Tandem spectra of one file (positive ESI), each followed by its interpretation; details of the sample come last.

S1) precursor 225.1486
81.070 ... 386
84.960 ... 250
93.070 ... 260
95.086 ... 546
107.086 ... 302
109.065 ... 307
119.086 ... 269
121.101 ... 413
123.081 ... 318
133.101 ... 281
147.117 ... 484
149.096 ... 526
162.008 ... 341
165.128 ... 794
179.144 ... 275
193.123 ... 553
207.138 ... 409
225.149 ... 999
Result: The ion is C13H21O3+. Confidence 1.00. RT = 475 s.
Peak assignments: 81.070 C6H9+ | 93.070 C7H9+ | 95.086 C7H11+ | 107.086 C8H11+ | 109.065 C7H9O+ | 119.086 C9H11+ | 121.101 C9H13+ | 123.081 C8H11O+ | 133.101 C10H13+ (loss of C3H8O3) | 147.117 C11H15+ (loss of C2H6O3) | 149.096 C10H13O+ (loss of C3H8O2) | 165.128 C11H17O+ (loss of C2H4O2) | 179.144 C12H19O+ (loss of CH2O2) | 193.123 C12H17O2+ (loss of CH4O) | 207.138 C13H19O2+ (loss of H2O) | 225.149 C13H21O3+ (precursor)

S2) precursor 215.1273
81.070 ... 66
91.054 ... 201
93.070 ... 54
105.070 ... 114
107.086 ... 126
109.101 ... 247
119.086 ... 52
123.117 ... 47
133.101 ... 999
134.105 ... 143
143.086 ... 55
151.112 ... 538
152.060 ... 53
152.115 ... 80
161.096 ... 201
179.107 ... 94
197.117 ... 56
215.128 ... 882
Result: The ion is C11H19O4+. Confidence 1.00. RT = 479 s.
Peak assignments: 81.070 C6H9+ | 91.054 C7H7+ | 93.070 C7H9+ | 105.070 C8H9+ | 107.086 C8H11+ | 109.101 C8H13+ | 119.086 C9H11+ (loss of C2H8O4) | 123.117 C9H15+ (loss of C2H4O4) | 133.101 C10H13+ (loss of CH6O4) | 143.086 C11H11+ (loss of H8O4) | 151.112 C10H15O+ (loss of CH2O2 + H2O) | 161.096 C11H13O+ (loss of 3 H2O) | 179.107 C11H15O2+ (loss of 2 H2O) | 197.117 C11H17O3+ (loss of H2O) | 215.128 C11H19O4+ (precursor)

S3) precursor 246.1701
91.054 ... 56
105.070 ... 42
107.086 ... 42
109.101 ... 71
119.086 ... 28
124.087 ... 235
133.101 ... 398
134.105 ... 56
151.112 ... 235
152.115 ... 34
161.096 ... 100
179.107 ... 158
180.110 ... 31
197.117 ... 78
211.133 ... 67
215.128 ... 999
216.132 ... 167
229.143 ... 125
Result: Likely formula C12H20O4 ([M+NH4]+, ion C12H24NO4+). Confidence 0.96. RT = 475 s.
Peak assignments: 91.054 C7H7+ | 105.070 C8H9+ | 107.086 C8H11+ | 109.101 C8H13+ | 133.101 C10H13+ | 151.112 C10H15O+ (loss of C2H9NO3) | 161.096 C11H13O+ (loss of CH11NO3) | 179.107 C11H15O2+ (loss of CH9NO2) | 197.117 C11H17O3+ (loss of CH7NO) | 211.133 C12H19O3+ (loss of H2O + NH3) | 215.128 C11H19O4+ (loss of CH5N) | 229.143 C12H21O4+ (loss of NH3)
Possible structures for C12H20O4 [M+NH4]+ (probability): COC(=O)CCCCCCC1CCC(=O)O1 (in silico) (0.06) | none of these (0.94)

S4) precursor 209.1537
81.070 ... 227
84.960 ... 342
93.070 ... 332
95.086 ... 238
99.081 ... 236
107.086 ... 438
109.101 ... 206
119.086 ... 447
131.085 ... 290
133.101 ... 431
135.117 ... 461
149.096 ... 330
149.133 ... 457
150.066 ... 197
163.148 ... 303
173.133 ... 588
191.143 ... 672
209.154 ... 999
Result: The ion is C13H21O2+. Confidence 1.00. RT = 473 s.
Peak assignments: 81.070 C6H9+ | 93.070 C7H9+ | 95.086 C7H11+ | 99.081 C6H11O+ | 107.086 C8H11+ | 109.101 C8H13+ | 119.086 C9H11+ (loss of C4H10O2) | 131.085 C10H11+ (loss of C3H10O2) | 133.101 C10H13+ (loss of C3H8O2) | 135.117 C10H15+ (loss of C3H6O2) | 149.096 C10H13O+ (loss of C3H8O) | 149.133 C11H17+ (loss of C2H4O2) | 163.148 C12H19+ (loss of CH2O2) | 173.133 C13H17+ (loss of 2 H2O) | 191.143 C13H19O+ (loss of H2O) | 209.154 C13H21O2+ (precursor)

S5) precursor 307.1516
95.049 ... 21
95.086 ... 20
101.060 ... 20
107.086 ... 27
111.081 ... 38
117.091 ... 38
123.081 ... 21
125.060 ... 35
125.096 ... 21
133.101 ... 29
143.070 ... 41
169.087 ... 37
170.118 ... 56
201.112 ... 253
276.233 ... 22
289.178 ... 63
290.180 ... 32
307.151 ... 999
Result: Likely formula C15H24O5 ([M+Na]+, ion C15H24NaO5+). Confidence 0.97. RT = 476 s.
Peak assignments: 95.049 C6H7O+ | 95.086 C7H11+ | 101.060 C5H9O2+ | 107.086 C8H11+ | 111.081 C7H11O+ | 117.091 C6H13O2+ | 123.081 C8H11O+ | 125.060 C7H9O2+ | 125.096 C8H13O+ | 133.101 C10H13+ | 143.070 C7H11O3+ | 169.087 C9H13O3+ | 201.112 C10H17O4+ | 307.151 C15H24NaO5+ (precursor)

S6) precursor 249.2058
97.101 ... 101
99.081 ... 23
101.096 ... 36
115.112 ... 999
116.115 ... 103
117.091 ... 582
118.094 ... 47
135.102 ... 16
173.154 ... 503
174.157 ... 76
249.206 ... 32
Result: Likely formula C13H28O4 ([M+H]+, ion C13H29O4+). Confidence 0.98. RT = 478 s.
Peak assignments: 97.101 C7H13+ | 115.112 C7H15O+ | 117.091 C6H13O2+ | 173.154 C10H21O2+ (loss of C3H8O2) | 249.206 C13H29O4+ (precursor)
Possible structures for C13H28O4 [M+H]+ (probability): Tri(propylene glycol) butyl ether, CCCCOCC(C)OCC(C)OCC(C)O (0.30) | 2-[2-(2-butoxypropoxy)propoxy]propan-1-ol, CCCCOC(C)COC(C)COC(C)CO (0.08) | 1-[1-(2-butoxypropoxy)propan-2-yloxy]propan-2-ol, CCCCOC(C)COCC(C)OCC(C)O (0.04) | none of these (0.58)

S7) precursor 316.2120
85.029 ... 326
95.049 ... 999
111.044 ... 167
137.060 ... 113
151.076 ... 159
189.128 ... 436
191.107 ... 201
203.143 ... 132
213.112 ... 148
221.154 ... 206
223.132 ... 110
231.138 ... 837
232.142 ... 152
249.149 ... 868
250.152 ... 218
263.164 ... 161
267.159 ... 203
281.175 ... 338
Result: Likely formula C16H26O5 ([M+NH4]+, ion C16H30NO5+). Confidence 0.94. RT = 474 s.
Peak assignments: 85.029 C4H5O2+ | 95.049 C6H7O+ | 111.044 C6H7O2+ | 137.060 C8H9O2+ | 151.076 C9H11O2+ | 189.128 C13H17O+ | 203.143 C14H19O+ | 213.112 C11H17O4+ | 221.154 C14H21O2+ (loss of C2H9NO3) | 223.132 C13H19O3+ (loss of C3H11NO2) | 231.138 C15H19O2+ (loss of CH11NO3) | 249.149 C15H21O3+ (loss of CH9NO2) | 263.164 C16H23O3+ (loss of 2 H2O + NH3) | 267.159 C15H23O4+ (loss of CH7NO) | 281.175 C16H25O4+ (loss of H2O + NH3)

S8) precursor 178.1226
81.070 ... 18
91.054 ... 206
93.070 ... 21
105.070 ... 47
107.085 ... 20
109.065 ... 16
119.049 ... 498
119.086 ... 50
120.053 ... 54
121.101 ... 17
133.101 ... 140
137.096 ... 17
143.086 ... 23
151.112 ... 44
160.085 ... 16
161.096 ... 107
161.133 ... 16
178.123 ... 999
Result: The ion is C11H16NO+. Confidence 1.00. RT = 476 s.
Peak assignments: 91.054 C7H7+ (loss of C4H9NO) | 93.070 C7H9+ (loss of C4H7NO) | 105.070 C8H9+ (loss of C3H7NO) | 107.085 C8H11+ (loss of C3H5NO) | 119.049 C8H7O+ (loss of C3H9N) | 119.086 C9H11+ (loss of C2H5NO) | 133.101 C10H13+ (loss of CH3NO) | 143.086 C11H11+ (loss of H2O + NH3) | 151.112 C10H15O+ (loss of HCN) | 161.096 C11H13O+ (loss of NH3) | 178.123 C11H16NO+ (precursor)

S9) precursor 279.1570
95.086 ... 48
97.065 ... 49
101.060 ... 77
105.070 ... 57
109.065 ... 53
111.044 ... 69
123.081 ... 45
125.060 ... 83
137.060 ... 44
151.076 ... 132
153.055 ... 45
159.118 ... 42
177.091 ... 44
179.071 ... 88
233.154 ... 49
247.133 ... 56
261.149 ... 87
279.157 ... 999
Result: The ion is C14H24NaO4+. Confidence 0.95. RT = 474 s.
Peak assignments: 95.086 C7H11+ | 97.065 C6H9O+ | 101.060 C5H9O2+ | 105.070 C8H9+ | 109.065 C7H9O+ | 111.044 C6H7O2+ | 123.081 C8H11O+ | 125.060 C7H9O2+ | 137.060 C8H9O2+ | 151.076 C9H11O2+ | 153.055 C8H9O3+ | 159.118 C12H15+ | 177.091 C11H13O2+ | 279.157 C14H24NaO4+ (precursor)

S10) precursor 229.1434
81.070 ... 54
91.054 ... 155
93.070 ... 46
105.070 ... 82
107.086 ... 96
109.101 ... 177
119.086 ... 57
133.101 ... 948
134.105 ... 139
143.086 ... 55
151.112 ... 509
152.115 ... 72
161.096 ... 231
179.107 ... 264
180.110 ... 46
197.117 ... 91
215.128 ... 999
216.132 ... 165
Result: Likely formula C12H20O4 ([M+H]+, ion C12H21O4+). Confidence 0.99. RT = 474 s.
Peak assignments: 81.070 C6H9+ | 91.054 C7H7+ | 93.070 C7H9+ | 105.070 C8H9+ | 107.086 C8H11+ | 109.101 C8H13+ | 119.086 C9H11+ | 133.101 C10H13+ (loss of C2H8O4) | 143.086 C11H11+ (loss of CH10O4) | 151.112 C10H15O+ (loss of C2H6O3) | 161.096 C11H13O+ (loss of CH8O3) | 179.107 C11H15O2+ (loss of CH6O2) | 197.117 C11H17O3+ (loss of CH4O) | 215.128 C11H19O4+ (loss of CH2)

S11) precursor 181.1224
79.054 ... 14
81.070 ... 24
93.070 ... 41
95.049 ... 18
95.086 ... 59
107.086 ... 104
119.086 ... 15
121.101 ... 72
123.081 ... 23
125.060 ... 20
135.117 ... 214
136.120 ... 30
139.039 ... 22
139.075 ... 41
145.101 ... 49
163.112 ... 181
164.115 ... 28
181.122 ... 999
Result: [M+H]+, C11H16O2, CC1(C)CCCC2(C)OC(=O)C=C12, Dihydroactinidiolide [level 2]. RT = 473 s.
Peak assignments: 79.054 C6H7+ | 81.070 C6H9+ | 93.070 C7H9+ (loss of C4H8O2) | 95.086 C7H11+ (loss of C4H6O2) | 107.086 C8H11+ (loss of C3H6O2) | 119.086 C9H11+ (loss of C2H6O2) | 121.101 C9H13+ (loss of C2H4O2) | 123.081 C8H11O+ (loss of C3H6O) | 125.060 C7H9O2+ (loss of C4H8) | 135.117 C10H15+ (loss of CH2O2) | 139.075 C8H11O2+ (loss of C3H6) | 145.101 C11H13+ (loss of 2 H2O) | 163.112 C11H15O+ (loss of H2O) | 181.122 C11H17O2+ (precursor)

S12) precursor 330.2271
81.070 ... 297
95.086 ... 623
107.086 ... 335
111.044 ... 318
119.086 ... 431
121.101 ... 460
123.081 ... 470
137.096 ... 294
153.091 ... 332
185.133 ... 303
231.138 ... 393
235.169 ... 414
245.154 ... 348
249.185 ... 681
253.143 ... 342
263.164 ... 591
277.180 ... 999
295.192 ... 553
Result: Likely formula C17H28O5 ([M+NH4]+, ion C17H32NO5+). Confidence 0.92. RT = 473 s.
Peak assignments: 81.070 C6H9+ | 95.086 C7H11+ | 107.086 C8H11+ | 111.044 C6H7O2+ | 119.086 C9H11+ | 121.101 C9H13+ | 123.081 C8H11O+ | 137.096 C9H13O+ | 153.091 C9H13O2+ | 185.133 C14H17+ | 231.138 C15H19O2+ (loss of C2H13NO3) | 235.169 C15H23O2+ (loss of C2H9NO3) | 245.154 C16H21O2+ (loss of CH11NO3) | 249.185 C16H25O2+ (loss of CH7NO3) | 253.143 C14H21O4+ (loss of C3H11NO) | 263.164 C16H23O3+ (loss of CH9NO2) | 277.180 C17H25O3+ (loss of 2 H2O + NH3) | 295.192 C17H27O4+ (loss of H2O + NH3)

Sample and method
Source given for the study: environmental samples
MS platform: Q Exactive
Preparation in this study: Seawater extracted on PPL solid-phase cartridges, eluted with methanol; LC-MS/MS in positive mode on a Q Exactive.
Material: seawater dissolved organic matter
Method: positive mode
Extract: PPL solid-phase extraction
Project: Marine DOM Hawaii K-Bay Survey
